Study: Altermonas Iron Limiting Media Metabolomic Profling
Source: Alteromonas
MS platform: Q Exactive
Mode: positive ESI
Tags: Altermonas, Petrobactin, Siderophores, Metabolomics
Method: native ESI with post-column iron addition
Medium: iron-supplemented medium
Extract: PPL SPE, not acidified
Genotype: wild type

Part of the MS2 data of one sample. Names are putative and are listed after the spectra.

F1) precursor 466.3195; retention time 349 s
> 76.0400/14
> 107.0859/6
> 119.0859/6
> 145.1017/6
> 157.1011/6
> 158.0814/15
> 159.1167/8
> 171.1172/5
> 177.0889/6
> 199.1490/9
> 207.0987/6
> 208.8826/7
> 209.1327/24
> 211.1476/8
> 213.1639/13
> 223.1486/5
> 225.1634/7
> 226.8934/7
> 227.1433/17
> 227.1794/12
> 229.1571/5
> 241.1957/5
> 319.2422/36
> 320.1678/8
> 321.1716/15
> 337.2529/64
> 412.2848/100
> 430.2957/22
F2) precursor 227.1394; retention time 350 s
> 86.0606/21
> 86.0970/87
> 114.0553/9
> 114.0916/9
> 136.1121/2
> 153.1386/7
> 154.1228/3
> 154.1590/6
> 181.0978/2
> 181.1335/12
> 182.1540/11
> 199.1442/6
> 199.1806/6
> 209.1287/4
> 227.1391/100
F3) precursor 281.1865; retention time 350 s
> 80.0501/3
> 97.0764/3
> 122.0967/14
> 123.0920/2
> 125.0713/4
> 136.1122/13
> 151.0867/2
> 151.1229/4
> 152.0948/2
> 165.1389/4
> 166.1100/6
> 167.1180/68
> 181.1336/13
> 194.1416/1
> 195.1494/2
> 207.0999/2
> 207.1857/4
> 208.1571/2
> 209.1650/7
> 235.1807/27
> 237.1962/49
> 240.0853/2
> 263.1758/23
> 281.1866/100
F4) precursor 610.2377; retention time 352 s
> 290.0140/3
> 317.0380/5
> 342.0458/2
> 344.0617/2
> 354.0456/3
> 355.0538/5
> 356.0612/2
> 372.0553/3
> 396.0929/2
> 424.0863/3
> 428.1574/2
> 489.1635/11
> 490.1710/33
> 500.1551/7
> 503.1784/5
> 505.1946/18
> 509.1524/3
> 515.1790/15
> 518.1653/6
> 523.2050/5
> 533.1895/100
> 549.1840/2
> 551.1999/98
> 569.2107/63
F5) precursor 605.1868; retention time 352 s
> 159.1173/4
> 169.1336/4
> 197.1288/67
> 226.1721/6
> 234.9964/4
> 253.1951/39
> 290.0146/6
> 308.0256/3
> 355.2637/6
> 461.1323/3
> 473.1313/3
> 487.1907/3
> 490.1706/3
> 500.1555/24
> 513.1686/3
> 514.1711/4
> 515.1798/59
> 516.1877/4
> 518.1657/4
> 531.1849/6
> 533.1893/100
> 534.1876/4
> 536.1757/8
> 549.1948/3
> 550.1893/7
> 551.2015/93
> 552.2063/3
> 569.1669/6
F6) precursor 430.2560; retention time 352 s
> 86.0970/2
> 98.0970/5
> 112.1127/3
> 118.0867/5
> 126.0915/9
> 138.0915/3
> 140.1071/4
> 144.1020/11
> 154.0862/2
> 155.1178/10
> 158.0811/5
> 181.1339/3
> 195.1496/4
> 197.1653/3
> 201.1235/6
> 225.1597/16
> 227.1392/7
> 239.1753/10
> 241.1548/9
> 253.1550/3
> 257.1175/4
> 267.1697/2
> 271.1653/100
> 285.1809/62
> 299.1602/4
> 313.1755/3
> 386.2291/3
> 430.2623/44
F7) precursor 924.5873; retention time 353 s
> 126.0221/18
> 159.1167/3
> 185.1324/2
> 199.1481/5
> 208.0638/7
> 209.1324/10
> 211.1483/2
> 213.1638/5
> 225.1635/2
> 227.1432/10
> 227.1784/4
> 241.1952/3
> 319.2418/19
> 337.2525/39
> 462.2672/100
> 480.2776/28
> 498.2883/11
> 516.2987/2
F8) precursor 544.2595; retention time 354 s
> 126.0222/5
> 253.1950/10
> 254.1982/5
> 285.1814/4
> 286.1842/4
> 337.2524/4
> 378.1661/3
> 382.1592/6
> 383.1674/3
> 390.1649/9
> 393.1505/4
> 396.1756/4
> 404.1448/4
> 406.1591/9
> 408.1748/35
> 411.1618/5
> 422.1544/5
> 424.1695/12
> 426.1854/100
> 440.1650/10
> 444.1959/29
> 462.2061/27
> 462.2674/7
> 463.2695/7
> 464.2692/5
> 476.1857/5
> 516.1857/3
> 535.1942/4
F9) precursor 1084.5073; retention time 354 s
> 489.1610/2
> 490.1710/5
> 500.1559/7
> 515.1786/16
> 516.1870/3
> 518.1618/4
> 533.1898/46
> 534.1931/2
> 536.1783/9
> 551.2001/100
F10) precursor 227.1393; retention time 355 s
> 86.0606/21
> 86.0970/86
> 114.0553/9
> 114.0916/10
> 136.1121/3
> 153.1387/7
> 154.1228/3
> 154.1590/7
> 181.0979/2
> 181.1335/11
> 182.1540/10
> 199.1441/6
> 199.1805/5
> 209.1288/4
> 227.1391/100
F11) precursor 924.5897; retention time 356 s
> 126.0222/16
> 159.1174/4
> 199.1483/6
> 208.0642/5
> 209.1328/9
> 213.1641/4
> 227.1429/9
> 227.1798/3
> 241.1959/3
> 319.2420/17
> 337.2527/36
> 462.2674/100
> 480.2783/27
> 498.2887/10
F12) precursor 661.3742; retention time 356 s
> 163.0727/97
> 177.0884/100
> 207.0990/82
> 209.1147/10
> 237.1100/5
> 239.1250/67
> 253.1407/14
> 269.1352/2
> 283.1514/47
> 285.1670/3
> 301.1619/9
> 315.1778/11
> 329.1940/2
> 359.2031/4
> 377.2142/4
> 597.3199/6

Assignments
F1 (466.3195): Neutral formula C26H43NO6 ([M+H]+); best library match glycocholic acid, SMILES CC12C(O)CC3C(C(O)CC4CC(O)CCC43C)C1CCC2C(C)CCC(=O)NCC(=O)O. Compound class: Lipids and lipid-like molecules > Steroids and steroid derivatives.
Assigned peaks: 76.0400 C2H6NO2+; 107.0859 C8H11+; 119.0859 C9H11+; 145.1017 C11H13+; 157.1011 C12H13+; 158.0814 C7H12NO3+; 159.1167 C12H15+; 171.1172 C13H15+; 199.1490 C15H19+; 209.1327 C16H17+; 211.1476 C16H19+; 213.1639 C16H21+; 223.1486 C17H19+; 225.1634 C17H21+; 227.1433 C16H19O+; 227.1794 C17H23+; 241.1957 C18H25+; 319.2422 C24H31+; 337.2529 C24H33O+; 412.2848 C26H38NO3+ loss of 3 H2O; 430.2957 C26H40NO4+ loss of 2 H2O
F2 (227.1394): Ion formula C11H19N2O3+; adduct and structure open. Likely class: Carboxylic acids and derivatives. Estimated probability 1.00.
Assigned peaks: 86.0606 C4H8NO+; 86.0970 C5H12N+; 114.0553 C5H8NO2+; 114.0916 C6H12NO+; 153.1386 C9H17N2+ loss of C2H2O3; 181.1335 C10H17N2O+ loss of CH2O2; 199.1442 C10H19N2O2+ loss of CO; 209.1287 C11H17N2O2+ loss of H2O; 227.1391 C11H19N2O3+ precursor
F3 (281.1865): Ion formula C15H25N2O3+; adduct and structure open. Estimated probability 0.99.
Assigned peaks: 80.0501 C5H6N+; 97.0764 C5H9N2+; 122.0967 C8H12N+; 125.0713 C6H9N2O+; 136.1122 C9H14N+; 151.1229 C9H15N2+; 165.1389 C10H17N2+; 167.1180 C9H15N2O+; 181.1336 C10H17N2O+; 207.1857 C13H23N2+ loss of C2H2O3; 209.1650 C12H21N2O+ loss of C3H4O2; 235.1807 C14H23N2O+ loss of CH2O2; 237.1962 C14H25N2O+ loss of CO2; 263.1758 C15H23N2O2+ loss of H2O; 281.1866 C15H25N2O3+ precursor
F4 (610.2377): Not annotated.
F5 (605.1868): No confident match or formula.
F6 (430.2560): Likely formula C20H35N3O7 ([M+H]+, ion C20H36N3O7+). Likely class: Carboxylic acids and derivatives.
Assigned peaks: 98.0970 C6H12N+; 118.0867 C5H12NO2+; 126.0915 C7H12NO+; 144.1020 C7H14NO2+; 155.1178 C8H15N2O+; 158.0811 C7H12NO3+; 195.1496 C11H19N2O+; 201.1235 C9H17N2O3+; 225.1597 C12H21N2O2+; 227.1392 C11H19N2O3+; 239.1753 C13H23N2O2+; 241.1548 C12H21N2O3+; 271.1653 C13H23N2O4+; 285.1809 C14H25N2O4+
F7 (924.5873): Not annotated.
F8 (544.2595): Unknown.
F9 (1084.5073): Unknown.
F10 (227.1393): Ion formula C11H19N2O3+; adduct and structure open. Likely class: Carboxylic acids and derivatives. Estimated probability 1.00.
Assigned peaks: 86.0606 C4H8NO+; 86.0970 C5H12N+; 114.0553 C5H8NO2+; 114.0916 C6H12NO+; 153.1387 C9H17N2+ loss of C2H2O3; 181.1335 C10H17N2O+ loss of CH2O2; 199.1441 C10H19N2O2+ loss of CO; 209.1288 C11H17N2O2+ loss of H2O; 227.1391 C11H19N2O3+ precursor
F11 (924.5897): Unassigned.
F12 (661.3742): No confident match or formula.
